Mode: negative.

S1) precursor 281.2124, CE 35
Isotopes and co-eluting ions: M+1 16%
{59.0136, 20} = C2H3O2-,
{96.9600, 9},
{112.9910, 8},
{119.8916, 8},
{181.1230, 90} = C11H17O2-,
{262.7246, 7},
{263.2015, 57} = C17H27O2- loss of H2O,
{266.8962, 9},
{281.2116, 100} = precursor
ID: The ion is C17H29O3-. RT = 10.3 min

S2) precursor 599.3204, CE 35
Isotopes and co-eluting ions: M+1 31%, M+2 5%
{61.9880, 24},
{78.9587, 42} = O3P-,
{96.9692, 11} = H2O4P-,
{152.9955, 85} = C3H6O5P-,
{223.0010, 4} = C6H8O7P-,
{241.0117, 45} = C6H10O8P-,
{283.2640, 100} = C18H35O2-,
{284.2660, 2},
{315.0485, 17} = C9H16O10P-,
{419.2557, 4} = C21H40O6P-,
{599.3201, 34} = precursor
ID: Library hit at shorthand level: LPI 18:0 | C27H53O12P | [M-H]-. RT = 10.3 min

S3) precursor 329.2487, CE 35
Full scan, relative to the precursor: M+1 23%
{51.0799, 1},
{59.0135, 6} = C2H3O2-,
{71.0135, 1} = C3H3O2-,
{78.9075, 1},
{83.0499, 1} = C5H7O-,
{102.9333, 1},
{133.9767, 1},
{205.1223, 1} = C13H17O2-,
{217.1242, 1},
{231.2117, 4} = C17H27- loss of C5H6O2,
{251.2010, 2} = C16H27O2- loss of C6H6,
{257.2277, 1} = C19H29- loss of C3H4O2,
{283.2276, 1},
{283.2650, 1},
{285.2585, 15} = C21H33- loss of CO2,
{286.2628, 1},
{311.1689, 1},
{311.2379, 1} = C22H31O- loss of H2O,
{325.1832, 1},
{329.2483, 100} = precursor
ID: Ion C22H33O2-, likely [M-H]- of C22H34O2; structure open. Likely class: Fatty Acyls. RT = 10.6 min

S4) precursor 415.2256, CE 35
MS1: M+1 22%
{54.0680, 3},
{83.0947, 3},
{94.0072, 3},
{95.9615, 3},
{152.9955, 26} = C3H6O5P-,
{164.8897, 3},
{279.2326, 100} = C18H31O2-,
{280.1375, 3},
{325.1265, 3},
{415.2250, 11} = precursor
ID: Best ion formula, uncertain: C21H36O6P-. RT = 11.0 min.
Chance of each structure for C21H37O6P [M-H]-: CPA(18:2(9Z,12Z)/0:0), CCCCCC=CCC=CCCCCCCCC(=O)OCC1COP(=O)(O)O1: 42%; other: 58%

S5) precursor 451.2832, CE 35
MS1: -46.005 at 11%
{78.9587, 10} = O3P-,
{140.0115, 4},
{196.0376, 10},
{255.2327, 100} = C16H31O2-,
{283.2642, 12} = C18H35O2-,
{451.2827, 2} = precursor
ID: The ion is C22H44O7P-. RT = 11.1 min

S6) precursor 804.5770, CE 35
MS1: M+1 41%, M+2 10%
{78.9589, 5} = O3P-,
{100.9334, 3},
{149.9787, 3},
{149.9875, 3},
{168.0428, 5} = C4H11NO4P-,
{224.0693, 2},
{255.2328, 66} = C16H31O2-,
{281.2484, 100} = C18H33O2-,
{744.5553, 7} = C41H79NO8P- loss of C2H4O2
ID: Level 3: PC 16:0_18:1 | C42H82NO8P | [M+HCOO]-. RT = 11.7 min

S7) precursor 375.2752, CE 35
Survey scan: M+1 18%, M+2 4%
{78.9587, 52},
{134.9849, 13},
{228.2862, 7},
{237.2212, 8} = C16H29O-,
{239.2379, 100} = C16H31O-,
{311.9367, 7},
{312.0898, 8},
{337.0689, 7},
{349.3697, 7}
ID: The ion is C20H39O6-. RT = 11.8 min

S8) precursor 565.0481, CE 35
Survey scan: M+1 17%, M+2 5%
{78.9587, 100} = O3P-,
{96.9693, 44} = H2O4P-,
{111.0196, 8} = C4H3N2O2-,
{115.9767, 7},
{136.8866, 5},
{149.9622, 7},
{149.9693, 8},
{149.9764, 8},
{149.9844, 9},
{149.9911, 10},
{149.9985, 9},
{150.0061, 10},
{150.9795, 5} = C3H4O5P-,
{158.9251, 12},
{211.0019, 8},
{241.0122, 6} = C6H10O8P-,
{271.2105, 5},
{323.0283, 54} = C9H12N2O9P-,
{400.2822, 5},
{408.9167, 5},
{565.0464, 10} = precursor
ID: Ion C15H23N2O17P2-, likely [M-H]- of C15H24N2O17P2; structure open. RT = 13.9 min.
Chance of each structure for C15H24N2O17P2 [M-H]-: Uridine diphosphate glucose, O=c1nc(O)ccn1C1OC(COP(=O)(O)OP(=O)(O)OC2OC(CO)C(O)C(O)C2O)C(O)C1O: 30%; O=c1ccn(C2OC(COP(=O)(O)OP(=O)(O)OC3OC(C(O)CO)C(O)C3O)C(O)C2O)c(=O)[nH]1: 11%; O=CC(O)C(O)C(O)C(CO)OP(=O)(OCC1OC(n2ccc(=O)[nH]c2=O)C(O)C1O)OP(=O)(O)O: 10%; O=c1ccn(C2OC(COP(=O)(O)OP(=O)(O)OCC3(O)OC(CO)C(O)C3O)C(O)C2O)c(=O)[nH]1: 6%; O=c1ccn(C2OC(COP(=O)(O)OP(=O)(O)OC3C(O)C(O)C(O)C(O)C3O)C(O)C2O)c(=O)[nH]1: 4%; other: 39%

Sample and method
Organism: Homo sapiens
Acquired on: Thermo Fusion Tribrid Orbitrap
Run details: treatment: none (non-IBD control); material: colon biopsy; clinical group: non-IBD control; factor: Control; sample source: Biopsy; chromatography: Reversed phase; ACQUITY UPLC CSH C18 (100 x 1 mm, 1.7 um)
Study: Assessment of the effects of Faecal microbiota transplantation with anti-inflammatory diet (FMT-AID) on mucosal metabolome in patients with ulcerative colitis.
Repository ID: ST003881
